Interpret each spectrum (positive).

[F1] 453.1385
85.029|0.08(C4H5O2+)  123.044|0.49(C7H7O2+)  139.039|1.00(C7H7O3+)  147.044|0.08(C9H7O2+)  151.039|0.04
163.040|0.04(C9H7O3+)  165.054|0.31(C9H9O3+)  273.077|0.06(C15H13O5+)  291.086|0.54(C15H15O6+)  304.829|0.03
337.176|0.06  337.211|0.09  337.377|0.04
C21H25O11+; most likely C21H24O11 as [M+H]+. No structure assigned. Class: Flavonoids. RT = 2.1 min.
Structure candidates for C21H24O11 [M+H]+, most likely first: Catechin 7-O-glucopyranoside, OCC1OC(Oc2cc(O)c3c(c2)OC(c2ccc(O)c(O)c2)C(O)C3)C(O)C(O)C1O: 50% | Catechin-5-O-glucoside, OCC1OC(Oc2cc(O)cc3c2CC(O)C(c2ccc(O)c(O)c2)O3)C(O)C(O)C1O: 17% | Catechin 4'-O-glucopyranoside, OCC1OC(Oc2ccc(C3Oc4cc(O)cc(O)c4CC3O)cc2O)C(O)C(O)C1O: 7% | Catechin 3'-glucoside, OCC1OC(Oc2cc(C3Oc4cc(O)cc(O)c4CC3O)ccc2O)C(O)C(O)C1O: 5% | something else: 21%

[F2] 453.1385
85.029|0.05(C4H5O2+)  110.959|0.03  123.044|0.48(C7H7O2+)  139.039|1.00(C7H7O3+)  147.044|0.09(C9H7O2+)
151.039|0.03  162.197|0.03  163.039|0.04  165.054|0.27(C9H9O3+)  207.064|0.03
273.077|0.04(C15H13O5+)  291.085|0.43(C15H15O6+)  419.132|0.03  453.133|0.03
C21H25O11+; most likely C21H24O11 as [M+H]+. No structure assigned. Class: Flavonoids. RT = 2.1 min.
Structure candidates for C21H24O11 [M+H]+, most likely first: Catechin 7-O-glucopyranoside, OCC1OC(Oc2cc(O)c3c(c2)OC(c2ccc(O)c(O)c2)C(O)C3)C(O)C(O)C1O: 50% | Catechin-5-O-glucoside, OCC1OC(Oc2cc(O)cc3c2CC(O)C(c2ccc(O)c(O)c2)O3)C(O)C(O)C1O: 17% | Catechin 4'-O-glucopyranoside, OCC1OC(Oc2ccc(C3Oc4cc(O)cc(O)c4CC3O)cc2O)C(O)C(O)C1O: 7% | Catechin 3'-glucoside, OCC1OC(Oc2cc(C3Oc4cc(O)cc(O)c4CC3O)ccc2O)C(O)C(O)C1O: 5% | something else: 21%

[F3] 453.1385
85.029|0.08(C4H5O2+)  101.024|0.03  123.044|0.62(C7H7O2+)  139.039|1.00(C7H7O3+)  147.044|0.10(C9H7O2+)
163.039|0.05(C9H7O3+)  165.054|0.31(C9H9O3+)  166.070|0.03  207.064|0.05  273.074|0.06
291.086|0.52(C15H15O6+)  337.188|0.06  337.227|0.09  453.136|0.04(C21H25O11+ precursor)
C21H25O11+; most likely C21H24O11 as [M+H]+. No structure assigned. Class: Flavonoids. RT = 2.1 min.
Structure candidates for C21H24O11 [M+H]+, most likely first: Catechin 7-O-glucopyranoside, OCC1OC(Oc2cc(O)c3c(c2)OC(c2ccc(O)c(O)c2)C(O)C3)C(O)C(O)C1O: 50% | Catechin-5-O-glucoside, OCC1OC(Oc2cc(O)cc3c2CC(O)C(c2ccc(O)c(O)c2)O3)C(O)C(O)C1O: 17% | Catechin 4'-O-glucopyranoside, OCC1OC(Oc2ccc(C3Oc4cc(O)cc(O)c4CC3O)cc2O)C(O)C(O)C1O: 7% | Catechin 3'-glucoside, OCC1OC(Oc2cc(C3Oc4cc(O)cc(O)c4CC3O)ccc2O)C(O)C(O)C1O: 5% | something else: 21%

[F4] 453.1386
85.029|0.09(C4H5O2+)  123.044|0.51(C7H7O2+)  139.039|1.00(C7H7O3+)  145.050|0.06(C6H9O4+)  147.044|0.07(C9H7O2+)
165.054|0.25(C9H9O3+)  291.086|0.42(C15H15O6+)  337.159|0.11  337.196|0.11  360.078|0.06
376.187|0.06
C21H25O11+; most likely C21H24O11 as [M+H]+. No structure assigned. Class: Flavonoids. RT = 2.1 min.
Structure candidates for C21H24O11 [M+H]+, most likely first: Catechin 7-O-glucopyranoside, OCC1OC(Oc2cc(O)c3c(c2)OC(c2ccc(O)c(O)c2)C(O)C3)C(O)C(O)C1O: 50% | Catechin-5-O-glucoside, OCC1OC(Oc2cc(O)cc3c2CC(O)C(c2ccc(O)c(O)c2)O3)C(O)C(O)C1O: 17% | Catechin 4'-O-glucopyranoside, OCC1OC(Oc2ccc(C3Oc4cc(O)cc(O)c4CC3O)cc2O)C(O)C(O)C1O: 7% | Catechin 3'-glucoside, OCC1OC(Oc2cc(C3Oc4cc(O)cc(O)c4CC3O)ccc2O)C(O)C(O)C1O: 5% | something else: 21%

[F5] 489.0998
113.081|0.04  185.042|0.09(C6H10NaO5+)  229.968|0.04  327.048|0.31(C15H12NaO7+)  337.051|0.14
489.099|1.00(C21H22NaO12+ precursor)
C21H22NaO12+; most likely C21H22O12 as [M+Na]+. No structure assigned. RT = 3.1 min.
Structure candidates for C21H22O12 [M+Na]+, most likely first: O=C1CC(c2cc(O)c(O)c(O)c2)Oc2cc(OC3OC(CO)C(O)C(O)C3O)cc(O)c21: 13% | something else: 87%

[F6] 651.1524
114.106|0.06  176.014|0.07  273.291|0.07  327.047|0.31(C15H12NaO7+)  337.201|0.16(C19H29O5+)
337.240|0.17  484.476|0.09  489.099|1.00(C21H22NaO12+)  651.154|0.62(C27H32NaO17+ precursor)
Ion formula C27H32NaO17+; adduct and structure open. RT = 3.1 min

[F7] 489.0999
185.042|0.06(C6H10NaO5+)  265.864|0.04  311.897|0.04  327.046|0.32(C15H12NaO7+)  337.053|0.11(C13H14NaO9+)
337.240|0.10  337.278|0.07  427.653|0.05  489.099|1.00(C21H22NaO12+ precursor)
C21H22NaO12+; most likely C21H22O12 as [M+Na]+. No structure assigned. Class: Flavonoids. RT = 3.2 min.
Structure candidates for C21H22O12 [M+Na]+, most likely first: O=C1CC(c2cc(O)c(O)c(O)c2)Oc2cc(OC3OC(CO)C(O)C(O)C3O)cc(O)c21: 12% | something else: 88%

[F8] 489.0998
70.015|0.04  164.045|0.04  175.000|0.05(C7H4NaO4+)  177.179|0.04  185.041|0.07(C6H10NaO5+)
271.850|0.05  327.048|0.30(C15H12NaO7+)  337.052|0.11(C13H14NaO9+)  337.215|0.11  337.254|0.08
371.101|0.05  489.100|1.00(C21H22NaO12+ precursor)
Ion formula C21H22NaO12+; adduct and structure open. RT = 3.2 min.
Structure candidates for C21H22O12 [M+Na]+, most likely first: Taxifolin-3-glucoside, O=C1c2c(O)cc(O)cc2OC(c2ccc(O)c(O)c2)C1OC1OC(CO)C(O)C(O)C1O: 12% | CC1OC(OC2C(=O)c3c(O)cc(O)cc3OC2c2ccc(O)c(O)c2)C(O)C(OO)C1O: 4% | something else: 84%

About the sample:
Organism or sample type: Saxifraga stolonifera
Instrument: Orbitrap Fusion
Setting: botanical garden, adult live plants
Material: stem
Data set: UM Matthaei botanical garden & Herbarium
